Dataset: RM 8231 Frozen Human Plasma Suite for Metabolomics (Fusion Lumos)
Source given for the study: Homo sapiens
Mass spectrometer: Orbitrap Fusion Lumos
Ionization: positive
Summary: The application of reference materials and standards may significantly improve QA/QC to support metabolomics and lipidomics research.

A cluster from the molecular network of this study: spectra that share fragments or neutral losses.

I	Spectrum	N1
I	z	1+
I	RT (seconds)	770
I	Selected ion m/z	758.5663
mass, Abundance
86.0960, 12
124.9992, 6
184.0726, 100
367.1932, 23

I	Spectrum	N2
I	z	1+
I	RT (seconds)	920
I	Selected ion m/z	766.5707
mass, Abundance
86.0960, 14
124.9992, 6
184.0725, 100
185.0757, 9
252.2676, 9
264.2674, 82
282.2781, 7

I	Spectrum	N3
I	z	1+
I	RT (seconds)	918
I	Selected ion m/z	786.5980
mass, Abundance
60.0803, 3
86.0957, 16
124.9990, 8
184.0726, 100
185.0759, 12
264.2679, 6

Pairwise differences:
N1 to N3: +28.0317, +C2H4
N2 to N3: +20.0272, +H4O

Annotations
N3: PC 36:2, C44H84NO8P, [M+H]+; phosphatidylcholine by its class-specific fragments.
N1: [M+H]+ of PC 34:2, C42H80NO8P (rule-based lipid annotation).
N2: ether phosphatidylcholine; PC O-36:5; C44H80NO7P; [M+H]+.
